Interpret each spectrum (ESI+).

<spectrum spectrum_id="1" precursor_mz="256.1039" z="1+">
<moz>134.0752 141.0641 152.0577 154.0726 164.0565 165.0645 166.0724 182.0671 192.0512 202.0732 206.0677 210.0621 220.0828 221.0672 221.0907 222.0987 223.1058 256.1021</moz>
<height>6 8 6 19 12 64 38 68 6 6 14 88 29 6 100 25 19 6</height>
<annotation>"" "" "C5H6N5O+ loss of C4H8O3" "C5H8N5O+ loss of C4H6O3" "C6H6N5O+ loss of C3H8O3" "C6H7N5O+•" "C6H8N5O+ loss of C3H6O3" "C6H8N5O2+ loss of C3H6O2" "C7H6N5O2+ loss of C2H8O2" "C9H8N5O+ loss of 3 H2O" "C8H8N5O2+ loss of CH6O2" "C7H8N5O3+ loss of C2H6O" "C9H10N5O2+ loss of 2 H2O" "C9H9N4O3+ loss of H2O + NH3" "C9H11N5O2+•" "" "" "C9H14N5O4+ precursor"</annotation>
</spectrum>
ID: Ion C9H14N5O4+, likely [M+H]+ of C9H13N5O4; structure open. Retention time: 199 s.

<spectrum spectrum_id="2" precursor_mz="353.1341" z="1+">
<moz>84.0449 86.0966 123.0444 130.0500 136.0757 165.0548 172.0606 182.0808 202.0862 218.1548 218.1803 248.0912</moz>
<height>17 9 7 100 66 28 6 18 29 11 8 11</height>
<annotation>"C4H6NO+" "C5H12N+" "C7H7O2+" "C5H8NO3+" "C8H10NO+" "C9H9O3+ loss of C7H12N2O4" "C7H10NO4+ loss of C9H11NO3" "C9H12NO3+ loss of C7H9NO4" "C12H12NO2+ loss of C4H9NO5" "C14H20NO+ loss of C2HNO6" "" "C13H14NO4+ loss of C3H7NO3"</annotation>
</spectrum>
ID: Ion C16H21N2O7+, likely [M+H]+ of C16H20N2O7; structure open. Likely class: Carboxylic acids and derivatives. Retention time: 204 s.
Ranked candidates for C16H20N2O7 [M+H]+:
- 21% CC(=O)NC(CCC(=O)NC(Cc1ccc(O)cc1)C(=O)O)C(=O)O (in silico)
- 79% not listed

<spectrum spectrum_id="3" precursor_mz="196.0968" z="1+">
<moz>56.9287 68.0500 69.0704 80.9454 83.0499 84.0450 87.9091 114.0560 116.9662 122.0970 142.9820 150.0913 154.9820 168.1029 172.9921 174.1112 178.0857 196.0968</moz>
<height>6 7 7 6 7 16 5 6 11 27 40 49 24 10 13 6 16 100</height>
<annotation>"" "C4H6N+ loss of C6H8O3" "C5H9+ loss of C5H5NO3" "" "C5H7O+ loss of C5H7NO2" "C4H6NO+ loss of C6H8O2" "" "C5H8NO2+ loss of C5H6O" "" "C8H12N+ loss of C2H2O3" "" "C9H12NO+ loss of CH2O2" "" "C9H14NO2+ loss of CO" "" "" "C10H12NO2+ loss of H2O" "C10H14NO3+ precursor"</annotation>
</spectrum>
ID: The ion is C10H14NO3+. Likely class: Carboxylic acids and derivatives. Retention time: 205 s.

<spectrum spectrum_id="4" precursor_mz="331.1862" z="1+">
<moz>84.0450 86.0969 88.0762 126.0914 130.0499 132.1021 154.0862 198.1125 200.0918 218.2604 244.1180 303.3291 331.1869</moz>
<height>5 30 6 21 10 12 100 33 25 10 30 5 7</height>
<annotation>"C4H6NO+" "C5H12N+" "" "C7H12NO+" "C5H8NO3+" "C6H14NO2+ loss of C9H13NO4" "C8H12NO2+ loss of C7H15NO4" "C10H16NO3+ loss of C5H11NO3" "C9H14NO4+ loss of C6H13NO2" "" "C11H18NO5+ loss of C4H9NO" "" "C15H27N2O6+ precursor"</annotation>
</spectrum>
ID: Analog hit: gamma-Glutamylleucine | CC(C)CC(NC(=O)CCC(N)C(=O)O)C(=O)O | [M+H]+ | delta +70.0419 | +C4H6O. Formula C15H26N2O6, [M+H]+. The formula is firmer than the structure. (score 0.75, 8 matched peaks). Retention time: 217 s.

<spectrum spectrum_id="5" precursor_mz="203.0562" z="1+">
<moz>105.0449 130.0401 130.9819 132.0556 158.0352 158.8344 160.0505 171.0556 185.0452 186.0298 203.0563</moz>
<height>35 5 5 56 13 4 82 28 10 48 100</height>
<annotation>"C6H5N2+ loss of C3H2N2O2" "C7H4N3+ loss of C2H3NO2" "" "C7H6N3+ loss of C2HNO2" "" "" "C8H6N3O+ loss of HNCO" "" "C9H5N4O+ loss of H2O" "" "C9H7N4O2+ precursor"</annotation>
</spectrum>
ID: The ion is C9H7N4O2+. Retention time: 225 s.

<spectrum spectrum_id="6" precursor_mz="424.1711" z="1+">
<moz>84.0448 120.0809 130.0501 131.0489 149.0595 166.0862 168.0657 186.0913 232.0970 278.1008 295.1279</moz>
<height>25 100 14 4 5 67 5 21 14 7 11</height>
<annotation>"C4H6NO+" "C8H10N+" "C5H8NO3+" "C9H7O+" "C9H9O2+" "C9H12NO2+" "C8H10NO3+" "C12H12NO+" "C13H14NO3+ loss of C6H12N2O5" "" ""</annotation>
</spectrum>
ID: Ion C19H26N3O8+, likely [M+H]+ of C19H25N3O8; structure open. Likely class: Carboxylic acids and derivatives. Retention time: 232 s.
Ranked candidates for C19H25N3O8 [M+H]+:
- 17% NC(CCC(=O)NC(CCC(=O)NC(Cc1ccccc1)C(=O)O)C(=O)O)C(=O)O (in silico)
- 3% NC(CCC(=O)NC(CCC(=O)O)C(=O)NC(Cc1ccccc1)C(=O)O)C(=O)O (in silico)
- 80% not listed

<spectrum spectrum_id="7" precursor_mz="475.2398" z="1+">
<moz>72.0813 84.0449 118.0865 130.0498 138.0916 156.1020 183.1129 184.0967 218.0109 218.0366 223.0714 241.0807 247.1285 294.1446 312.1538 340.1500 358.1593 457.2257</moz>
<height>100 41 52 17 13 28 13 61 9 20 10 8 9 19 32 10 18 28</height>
<annotation>"C4H10N+" "C4H6NO+" "C5H12NO2+" "C5H8NO3+" "C8H12NO+" "C8H14NO2+" "C9H15N2O2+" "C9H14NO3+" "" "" "C10H11N2O4+" "" "C10H19N2O5+" "C14H20N3O4+ loss of C6H15NO5" "" "C15H22N3O6+ loss of C5H13NO3" "" ""</annotation>
</spectrum>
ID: Ion C20H35N4O9+, likely [M+H]+ of C20H34N4O9; structure open. Likely class: Carboxylic acids and derivatives. Retention time: 233 s.
Ranked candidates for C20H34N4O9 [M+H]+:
- 15% CC(C)C(NC(=O)CCC(N)C(=O)NC(CCC(=O)NC(C(=O)O)C(C)C)C(=O)O)C(=O)O (in silico)
- 85% not listed

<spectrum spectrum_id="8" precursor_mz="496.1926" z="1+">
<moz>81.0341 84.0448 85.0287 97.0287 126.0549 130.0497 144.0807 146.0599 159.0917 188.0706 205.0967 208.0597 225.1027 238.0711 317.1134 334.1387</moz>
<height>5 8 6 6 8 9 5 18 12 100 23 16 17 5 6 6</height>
<annotation>"C5H5O+" "C4H6NO+" "C4H5O2+" "C5H5O2+" "C6H8NO2+" "C5H8NO3+" "C10H10N+" "C9H8NO+" "C10H11N2+" "C11H10NO2+" "C11H13N2O2+" "C10H10NO4+" "C14H13N2O+" "C11H12NO5+" "C16H17N2O5+ loss of C6H13NO5" ""</annotation>
</spectrum>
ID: Ion C22H30N3O10+, likely [M+H]+ of C22H29N3O10; structure open. Likely class: Carboxylic acids and derivatives. Retention time: 256 s.
Ranked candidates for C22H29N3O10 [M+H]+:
- 8% O=C(CCC(NCC1(O)OC(CO)C(O)C1O)C(=O)O)NC(Cc1c[nH]c2ccccc12)C(=O)O (in silico)
- 5% O=C(CCC(NCC(=O)C(O)C(O)C(O)CO)C(=O)O)NC(Cc1c[nH]c2ccccc12)C(=O)O (in silico)
- 87% not listed

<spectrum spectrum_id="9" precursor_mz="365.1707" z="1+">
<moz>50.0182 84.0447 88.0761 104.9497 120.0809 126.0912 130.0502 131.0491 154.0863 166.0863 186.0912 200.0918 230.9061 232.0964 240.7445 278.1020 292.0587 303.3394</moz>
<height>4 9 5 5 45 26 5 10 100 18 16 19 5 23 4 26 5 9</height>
<annotation>"" "C4H6NO+" "C4H10NO+" "" "C8H10N+" "C7H12NO+" "C5H8NO3+" "C9H7O+" "C8H12NO2+" "C9H12NO2+ loss of C9H13NO4" "C12H12NO+ loss of C6H13NO5" "C9H14NO4+ loss of C9H11NO2" "" "C13H14NO3+ loss of C5H11NO3" "" "C14H16NO5+ loss of C4H9NO" "" ""</annotation>
</spectrum>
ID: Ion C18H25N2O6+, likely [M+H]+ of C18H24N2O6; structure open. Likely class: Carboxylic acids and derivatives. Retention time: 258 s.
Ranked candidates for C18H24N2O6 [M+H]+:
- 16% CC(C)C(=O)NC(CCC(=O)NC(Cc1ccccc1)C(=O)O)C(=O)O (in silico)
- 6% CCCC(=O)NC(CCC(=O)NC(Cc1ccccc1)C(=O)O)C(=O)O (in silico)
- 78% not listed

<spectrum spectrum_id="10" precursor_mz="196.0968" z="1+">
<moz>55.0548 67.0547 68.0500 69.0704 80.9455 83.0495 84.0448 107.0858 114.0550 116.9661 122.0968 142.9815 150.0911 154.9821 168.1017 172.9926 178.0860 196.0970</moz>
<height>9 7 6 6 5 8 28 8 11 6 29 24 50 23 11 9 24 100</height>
<annotation>"C4H7+ loss of C6H7NO3" "C5H7+ loss of C5H7NO3" "C4H6N+ loss of C6H8O3" "C5H9+ loss of C5H5NO3" "" "C5H7O+ loss of C5H7NO2" "C4H6NO+ loss of C6H8O2" "C8H11+ loss of C2H3NO3" "C5H8NO2+ loss of C5H6O" "" "C8H12N+ loss of C2H2O3" "" "C9H12NO+ loss of CH2O2" "" "C9H14NO2+ loss of CO" "" "C10H12NO2+ loss of H2O" "C10H14NO3+ precursor"</annotation>
</spectrum>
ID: The ion is C10H14NO3+. Likely class: Carboxylic acids and derivatives. Retention time: 265 s.

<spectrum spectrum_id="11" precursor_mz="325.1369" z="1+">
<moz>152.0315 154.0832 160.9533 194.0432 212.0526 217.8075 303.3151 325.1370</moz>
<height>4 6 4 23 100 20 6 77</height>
<annotation>"C5H7NNaO3+ loss of C8H15NO3" "C6H13NNaO2+ loss of C7H9NO4" "" "C7H9NNaO4+ loss of C6H13NO2" "C7H11NNaO5+ loss of C6H11NO" "" "" "C13H22N2NaO6+ precursor"</annotation>
</spectrum>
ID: Ion C13H22N2NaO6+, likely [M+Na]+ of C13H22N2O6; structure open. Likely class: Carboxylic acids and derivatives. Retention time: 266 s.

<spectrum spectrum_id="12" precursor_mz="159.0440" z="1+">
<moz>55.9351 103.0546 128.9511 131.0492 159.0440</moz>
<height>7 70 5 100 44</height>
<annotation>"" "C8H7+ loss of C2O2" "" "C9H7O+ loss of CO" "C10H7O2+ precursor"</annotation>
</spectrum>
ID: The ion is C10H7O2+. Retention time: 269 s.
Ranked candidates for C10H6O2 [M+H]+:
- 21% 1,2-Naphthoquinone, O=C1C=Cc2ccccc2C1=O
- 7% 1,4-Naphthoquinone, O=C1C=CC(=O)c2ccccc21
- 5% 3-methylideneindene-1,2-dione, C=C1C(=O)C(=O)c2ccccc21
- 67% not listed

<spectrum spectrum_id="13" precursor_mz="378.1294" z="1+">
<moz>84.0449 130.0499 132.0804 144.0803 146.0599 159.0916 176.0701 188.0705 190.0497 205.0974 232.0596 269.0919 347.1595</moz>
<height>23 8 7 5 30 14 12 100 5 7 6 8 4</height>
<annotation>"C4H6NO+" "C5H8NO3+" "C9H10N+" "C10H10N+" "C9H8NO+" "C10H11N2+" "C10H10NO2+" "C11H10NO2+ loss of C6H10N2O5" "C10H8NO3+ loss of C7H12N2O4" "C11H13N2O2+ loss of C6H7NO5" "" "C15H13N2O3+ loss of C2H7NO4" ""</annotation>
</spectrum>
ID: Ion C17H20N3O7+, likely [M+H]+ of C17H19N3O7; structure open. Likely class: Carboxylic acids and derivatives. Retention time: 272 s.

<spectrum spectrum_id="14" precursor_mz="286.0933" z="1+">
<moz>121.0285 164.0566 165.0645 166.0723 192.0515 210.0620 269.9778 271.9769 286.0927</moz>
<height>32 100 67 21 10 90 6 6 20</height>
<annotation>"C7H5O2+ loss of C6H7N5O" "C6H6N5O+ loss of C7H6O2" "C6H7N5O+•" "C6H8N5O+ loss of C7H4O2" "C7H6N5O2+ loss of C6H6O" "C7H8N5O3+ loss of C6H4" "" "" "C13H12N5O3+ precursor"</annotation>
</spectrum>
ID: Formula only (level 4): C13H11N5O3, [M+H]+. Retention time: 274 s.

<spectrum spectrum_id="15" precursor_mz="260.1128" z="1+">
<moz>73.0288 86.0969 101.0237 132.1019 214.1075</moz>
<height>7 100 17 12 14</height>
<annotation>"C3H5O2+ loss of C8H13NO4" "C5H12N+ loss of C6H6O6" "C4H5O3+ loss of C7H13NO3" "C6H14NO2+ loss of C5H4O4" "C10H16NO4+ loss of CH2O2"</annotation>
</spectrum>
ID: Ion C11H18NO6+, likely [M+H]+ of C11H17NO6; structure open. Likely class: Carboxylic acids and derivatives. Retention time: 275 s.

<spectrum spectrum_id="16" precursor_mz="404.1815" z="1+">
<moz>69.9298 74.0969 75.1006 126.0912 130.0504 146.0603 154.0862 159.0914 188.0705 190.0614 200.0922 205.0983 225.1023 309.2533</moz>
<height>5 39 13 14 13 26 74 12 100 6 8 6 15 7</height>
<annotation>"" "C4H12N+" "" "C7H12NO+" "C5H8NO3+" "C9H8NO+" "C8H12NO2+" "C10H11N2+" "C11H10NO2+" "C9H8N3O2+" "C9H14NO4+" "C11H13N2O2+ loss of C9H13NO4" "C14H13N2O+ loss of C6H13NO5" ""</annotation>
</spectrum>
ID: Ion C20H26N3O6+, likely [M+H]+ of C20H25N3O6; structure open. Likely class: Carboxylic acids and derivatives. Retention time: 291 s.
Ranked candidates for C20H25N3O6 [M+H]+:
- 17% CCCC(=O)NC(CCC(=O)NC(Cc1c[nH]c2ccccc12)C(=O)O)C(=O)O (in silico)
- 83% not listed

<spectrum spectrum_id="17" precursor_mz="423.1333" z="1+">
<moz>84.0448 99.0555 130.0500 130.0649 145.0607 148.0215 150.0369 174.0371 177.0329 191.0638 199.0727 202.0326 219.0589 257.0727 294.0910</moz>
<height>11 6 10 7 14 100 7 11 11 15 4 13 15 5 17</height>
<annotation>"C4H6NO+" "C4H7N2O+" "C5H8NO3+" "C9H8N+" "C5H9N2O3+" "C8H6NS+" "C8H8NS+" "C10H8NS+" "" "C10H11N2S+" "" "C11H8NOS+" "C11H11N2OS+" "" "C13H16N3O3S+ loss of C5H7NO3"</annotation>
</spectrum>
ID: Ion C18H23N4O6S+, likely [M+H]+ of C18H22N4O6S; structure open. Likely class: Carboxylic acids and derivatives. Retention time: 295 s.
Ranked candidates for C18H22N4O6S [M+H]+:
- 17% NC(CCC(=O)NC(CSc1c[nH]c2ccccc12)C(=O)NCC(=O)O)C(=O)O (in silico)
- 3% NC(CCC(=O)NC(CSc1cc2ccccc2[nH]1)C(=O)NCC(=O)O)C(=O)O (in silico)
- 80% not listed

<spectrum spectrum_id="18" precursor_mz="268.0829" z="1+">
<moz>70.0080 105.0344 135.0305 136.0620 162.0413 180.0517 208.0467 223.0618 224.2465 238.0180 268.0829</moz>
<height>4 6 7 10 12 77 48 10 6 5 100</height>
<annotation>"" "C7H5O+ loss of C6H5N5O" "C5H3N4O+ loss of C8H7NO" "C5H6N5+ loss of C8H4O2" "C6H4N5O+ loss of C7H6O" "C6H6N5O2+ loss of C7H4" "" "C12H7N4O+ loss of CH3NO" "" "" "C13H10N5O2+ precursor"</annotation>
</spectrum>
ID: Ion C13H10N5O2+, likely [M+H]+ of C13H9N5O2; structure open. Likely class: Organooxygen compounds. Retention time: 345 s.
Ranked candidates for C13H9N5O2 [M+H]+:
- 14% Nc1nc(=O)c2nc(C(=O)c3ccccc3)cnc2[nH]1 (in silico)
- 8% Nc1nc2nc(C(=O)c3ccccc3)cnc2c(=O)[nH]1 (in silico)
- 78% not listed

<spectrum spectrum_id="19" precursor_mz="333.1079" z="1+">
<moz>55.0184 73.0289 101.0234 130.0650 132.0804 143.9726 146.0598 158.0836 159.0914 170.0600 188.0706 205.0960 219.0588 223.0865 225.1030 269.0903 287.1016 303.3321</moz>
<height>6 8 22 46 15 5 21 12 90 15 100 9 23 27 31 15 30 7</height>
<annotation>"C3H3O+" "C3H5O2+" "C4H5O3+" "C9H8N+" "C9H10N+" "" "C9H8NO+ loss of C7H9NO5" "C10H10N2+•" "C10H11N2+ loss of C6H6O6" "C11H8NO+ loss of C5H9NO5" "C11H10NO2+ loss of C5H7NO4" "" "" "C14H11N2O+ loss of C2H6O5" "C14H13N2O+ loss of C2H4O5" "C12H15NO6+•" "" ""</annotation>
</spectrum>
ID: Ion C16H17N2O6+, likely [M+H]+ of C16H16N2O6; structure open. Likely class: Carboxylic acids and derivatives. Retention time: 357 s.
Ranked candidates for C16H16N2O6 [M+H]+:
- 12% O=C(O)CCC(=O)C(=O)NC(Cc1c[nH]c2ccccc12)C(=O)O (in silico)
- 8% O=C(CCC(=O)C(=O)O)NC(Cc1c[nH]c2ccccc12)C(=O)O (in silico)
- 80% not listed

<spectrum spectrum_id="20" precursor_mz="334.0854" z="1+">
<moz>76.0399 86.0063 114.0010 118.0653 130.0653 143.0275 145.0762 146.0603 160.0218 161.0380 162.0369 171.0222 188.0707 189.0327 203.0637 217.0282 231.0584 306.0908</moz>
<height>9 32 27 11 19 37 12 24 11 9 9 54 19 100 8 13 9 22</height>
<annotation>"C2H6NO2+" "C3H4NS+" "C4H4NOS+" "C8H8N+" "C9H8N+" "C5H7N2OS+ loss of C10H9NO3" "C9H9N2+ loss of C6H7NO4S" "C9H8NO+ loss of C6H8N2O3S" "C9H6NS+ loss of C6H10N2O4" "" "C9H8NS+ loss of C6H8N2O4" "" "C11H10NO2+ loss of C4H6N2O2S" "" "C11H11N2S+ loss of C4H5NO4" "C7H9N2O4S+ loss of C8H7N" "C12H11N2OS+ loss of C3H5NO3" "C14H16N3O3S+ loss of CO"</annotation>
</spectrum>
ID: Ion C15H16N3O4S+, likely [M+H]+ of C15H15N3O4S; structure open. Likely class: Carboxylic acids and derivatives. Retention time: 361 s.

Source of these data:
Species: Synechococcus elongatus
Acquired on: Q Exactive HF
Study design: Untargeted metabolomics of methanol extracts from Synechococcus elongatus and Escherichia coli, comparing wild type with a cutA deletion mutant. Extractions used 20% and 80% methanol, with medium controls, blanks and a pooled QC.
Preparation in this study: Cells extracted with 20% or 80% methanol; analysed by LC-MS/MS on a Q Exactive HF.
Extract: 20% methanol
Genotype: wild type
Strain: PCC 7942
Study: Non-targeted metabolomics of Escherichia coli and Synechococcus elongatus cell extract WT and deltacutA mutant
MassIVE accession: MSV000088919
